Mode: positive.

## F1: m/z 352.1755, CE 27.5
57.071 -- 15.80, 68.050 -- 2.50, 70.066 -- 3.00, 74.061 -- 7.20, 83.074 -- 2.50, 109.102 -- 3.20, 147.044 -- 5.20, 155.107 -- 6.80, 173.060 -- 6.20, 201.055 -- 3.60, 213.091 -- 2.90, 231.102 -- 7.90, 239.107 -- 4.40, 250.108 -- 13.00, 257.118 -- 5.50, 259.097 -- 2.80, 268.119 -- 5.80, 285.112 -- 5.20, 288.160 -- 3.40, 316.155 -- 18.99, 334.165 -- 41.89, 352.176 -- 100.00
Ion C18H26NO6+, likely [M+H]+ of C18H25NO6; structure open.
Peak assignments: 352.176: precursor | 334.165: C18H24NO5+ loss of H2O | 316.155: C18H22NO4+ loss of 2 H2O | 288.160: C17H22NO3+ loss of CH2O2 + H2O | 285.112: C17H17O4+ loss of CH9NO2 | 268.119: C13H18NO5+ loss of C5H8O | 259.097: C15H15O4+ loss of C3H11NO2 | 257.118: C16H17O3+ loss of C2H9NO3 | 250.108: C13H16NO4+ loss of C5H10O2 | 239.107: C16H15O2+ loss of C2H11NO4 | 231.102: C14H15O3+ loss of C4H11NO3 | 173.060: C11H9O2+ loss of C7H17NO4 | 155.107: C9H15O2+ loss of C9H11NO4 | 147.044: C9H7O2+ | 109.102: C8H13+ | 74.061: C3H8NO+ | 70.066: C4H8N+ | 68.050: C4H6N+ | 57.071: C4H9+

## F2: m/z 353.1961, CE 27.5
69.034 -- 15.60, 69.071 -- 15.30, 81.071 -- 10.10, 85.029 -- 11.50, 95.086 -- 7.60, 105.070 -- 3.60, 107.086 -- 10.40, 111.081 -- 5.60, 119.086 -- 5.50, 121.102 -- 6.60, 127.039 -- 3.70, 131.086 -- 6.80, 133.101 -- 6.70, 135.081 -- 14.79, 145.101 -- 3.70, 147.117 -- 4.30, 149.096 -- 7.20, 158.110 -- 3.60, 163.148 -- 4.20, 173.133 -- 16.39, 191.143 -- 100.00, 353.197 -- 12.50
Composition C19H29O6+; not identified further.
Peak assignments: 353.197: precursor | 191.143: C13H19O+ loss of C6H10O5 | 173.133: C13H17+ loss of C6H12O6 | 163.148: C12H19+ loss of C7H10O6 | 149.096: C10H13O+ | 147.117: C11H15+ | 135.081: C9H11O+ | 133.101: C10H13+ | 131.086: C10H11+ | 121.102: C9H13+ | 119.086: C9H11+ | 111.081: C7H11O+ | 107.086: C8H11+ | 95.086: C7H11+ | 85.029: C4H5O2+ | 81.071: C6H9+ | 69.071: C5H9+ | 69.034: C4H5O+

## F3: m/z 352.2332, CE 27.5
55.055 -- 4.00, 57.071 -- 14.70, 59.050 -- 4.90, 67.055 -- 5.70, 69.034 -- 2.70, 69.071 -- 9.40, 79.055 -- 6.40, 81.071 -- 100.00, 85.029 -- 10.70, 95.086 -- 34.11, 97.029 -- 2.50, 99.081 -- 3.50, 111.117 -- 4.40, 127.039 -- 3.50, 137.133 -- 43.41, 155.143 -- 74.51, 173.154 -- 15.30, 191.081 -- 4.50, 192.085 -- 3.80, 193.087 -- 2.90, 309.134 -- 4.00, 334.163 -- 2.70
Ion C16H34NO7+, likely [M+NH4]+ of C16H30O7; structure open.
Peak assignments: 173.154: C10H21O2+ loss of C6H13NO5 | 155.143: C10H19O+ loss of C6H15NO6 | 137.133: C10H17+ | 111.117: C8H15+ | 95.086: C7H11+ | 85.029: C4H5O2+ | 81.071: C6H9+ | 79.055: C6H7+ | 69.071: C5H9+ | 67.055: C5H7+ | 59.050: C3H7O+ | 57.071: C4H9+ | 55.055: C4H7+

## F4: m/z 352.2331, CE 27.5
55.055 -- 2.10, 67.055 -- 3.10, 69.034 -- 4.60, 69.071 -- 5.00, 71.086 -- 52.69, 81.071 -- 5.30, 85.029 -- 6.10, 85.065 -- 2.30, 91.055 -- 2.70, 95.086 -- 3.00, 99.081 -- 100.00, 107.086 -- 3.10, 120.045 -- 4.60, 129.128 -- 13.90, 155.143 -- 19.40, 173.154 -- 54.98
Ion C16H34NO7+, likely [M+NH4]+ of C16H30O7; structure open.
Peak assignments: 173.154: C10H21O2+ loss of C6H13NO5 | 155.143: C10H19O+ loss of C6H15NO6 | 129.128: C8H17O+ | 99.081: C6H11O+ | 85.029: C4H5O2+ | 81.071: C6H9+ | 71.086: C5H11+ | 69.071: C5H9+ | 69.034: C4H5O+

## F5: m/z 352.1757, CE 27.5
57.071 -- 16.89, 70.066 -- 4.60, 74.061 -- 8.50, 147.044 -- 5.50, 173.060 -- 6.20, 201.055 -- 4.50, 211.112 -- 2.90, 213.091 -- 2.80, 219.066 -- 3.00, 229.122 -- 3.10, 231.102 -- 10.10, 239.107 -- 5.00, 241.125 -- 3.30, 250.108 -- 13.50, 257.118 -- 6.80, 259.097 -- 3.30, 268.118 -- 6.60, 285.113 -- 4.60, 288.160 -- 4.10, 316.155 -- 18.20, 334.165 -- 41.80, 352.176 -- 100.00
Ion C18H26NO6+, likely [M+H]+ of C18H25NO6; structure open.
Peak assignments: 352.176: precursor | 334.165: C18H24NO5+ loss of H2O | 316.155: C18H22NO4+ loss of 2 H2O | 288.160: C17H22NO3+ loss of CH2O2 + H2O | 285.113: C17H17O4+ loss of CH9NO2 | 268.118: C13H18NO5+ loss of C5H8O | 259.097: C15H15O4+ loss of C3H11NO2 | 257.118: C16H17O3+ loss of C2H9NO3 | 250.108: C13H16NO4+ loss of C5H10O2 | 239.107: C16H15O2+ loss of C2H11NO4 | 231.102: C14H15O3+ loss of C4H11NO3 | 229.122: C15H17O2+ loss of C3H9NO4 | 219.066: C12H11O4+ loss of C6H15NO2 | 211.112: C15H15O+ loss of C3H11NO5 | 173.060: C11H9O2+ loss of C7H17NO4 | 147.044: C9H7O2+ | 74.061: C3H8NO+ | 70.066: C4H8N+ | 57.071: C4H9+

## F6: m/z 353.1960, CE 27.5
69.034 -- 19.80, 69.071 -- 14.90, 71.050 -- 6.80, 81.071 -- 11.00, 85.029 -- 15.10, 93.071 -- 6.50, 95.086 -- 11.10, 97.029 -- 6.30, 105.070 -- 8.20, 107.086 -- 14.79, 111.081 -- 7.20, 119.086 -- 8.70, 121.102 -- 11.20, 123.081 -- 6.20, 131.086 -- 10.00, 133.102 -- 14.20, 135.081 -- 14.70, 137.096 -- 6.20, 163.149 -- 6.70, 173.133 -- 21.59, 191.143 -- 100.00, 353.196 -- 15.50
Composition C19H29O6+; not identified further.
Peak assignments: 353.196: precursor | 191.143: C13H19O+ loss of C6H10O5 | 173.133: C13H17+ loss of C6H12O6 | 163.149: C12H19+ loss of C7H10O6 | 137.096: C9H13O+ | 135.081: C9H11O+ | 133.102: C10H13+ | 131.086: C10H11+ | 123.081: C8H11O+ | 121.102: C9H13+ | 119.086: C9H11+ | 111.081: C7H11O+ | 107.086: C8H11+ | 105.070: C8H9+ | 97.029: C5H5O2+ | 95.086: C7H11+ | 93.071: C7H9+ | 85.029: C4H5O2+ | 81.071: C6H9+ | 71.050: C4H7O+ | 69.071: C5H9+ | 69.034: C4H5O+

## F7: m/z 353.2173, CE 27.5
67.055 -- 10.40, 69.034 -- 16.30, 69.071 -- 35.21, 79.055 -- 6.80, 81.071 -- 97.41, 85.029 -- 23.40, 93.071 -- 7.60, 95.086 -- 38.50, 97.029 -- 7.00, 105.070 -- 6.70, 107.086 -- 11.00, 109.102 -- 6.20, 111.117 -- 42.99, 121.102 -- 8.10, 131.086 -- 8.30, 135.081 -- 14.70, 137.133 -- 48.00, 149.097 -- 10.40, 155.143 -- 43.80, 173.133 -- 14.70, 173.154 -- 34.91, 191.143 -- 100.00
Ion C16H33O8+, likely [M+H]+ of C16H32O8; structure open. Class: Fatty Acyls.
Peak assignments: 191.143: C13H19O+ loss of C3H14O7 | 173.154: C10H21O2+ loss of C6H12O6 | 173.133: C13H17+ loss of C3H16O8 | 155.143: C10H19O+ loss of C6H14O7 | 149.097: C10H13O+ | 137.133: C10H17+ | 135.081: C9H11O+ | 131.086: C10H11+ | 121.102: C9H13+ | 111.117: C8H15+ | 109.102: C8H13+ | 107.086: C8H11+ | 105.070: C8H9+ | 97.029: C5H5O2+ | 95.086: C7H11+ | 93.071: C7H9+ | 85.029: C4H5O2+ | 81.071: C6H9+ | 79.055: C6H7+ | 69.071: C5H9+ | 69.034: C4H5O+ | 67.055: C5H7+

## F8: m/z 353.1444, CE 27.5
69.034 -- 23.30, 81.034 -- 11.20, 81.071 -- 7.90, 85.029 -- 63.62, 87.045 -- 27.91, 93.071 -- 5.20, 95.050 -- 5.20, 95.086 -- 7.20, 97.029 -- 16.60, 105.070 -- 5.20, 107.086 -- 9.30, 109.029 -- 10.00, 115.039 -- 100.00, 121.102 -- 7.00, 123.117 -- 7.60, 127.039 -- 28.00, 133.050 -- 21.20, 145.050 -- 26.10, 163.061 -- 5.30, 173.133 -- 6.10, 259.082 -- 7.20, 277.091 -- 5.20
Ion C14H25O10+, likely [M+H]+ of C14H24O10; structure open.
Peak assignments: 259.082: C11H15O7+ loss of C3H10O3 | 173.133: C13H17+ loss of CH8O10 | 163.061: C6H11O5+ loss of C8H14O5 | 145.050: C6H9O4+ | 133.050: C5H9O4+ | 127.039: C6H7O3+ | 123.117: C9H15+ | 121.102: C9H13+ | 115.039: C5H7O3+ | 109.029: C6H5O2+ | 107.086: C8H11+ | 105.070: C8H9+ | 97.029: C5H5O2+ | 95.086: C7H11+ | 95.050: C6H7O+ | 93.071: C7H9+ | 87.045: C4H7O2+ | 85.029: C4H5O2+ | 81.071: C6H9+ | 81.034: C5H5O+ | 69.034: C4H5O+

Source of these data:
Species named by the depositors: Biancaea decapetala
Mass spectrometer: Q Exactive
Title: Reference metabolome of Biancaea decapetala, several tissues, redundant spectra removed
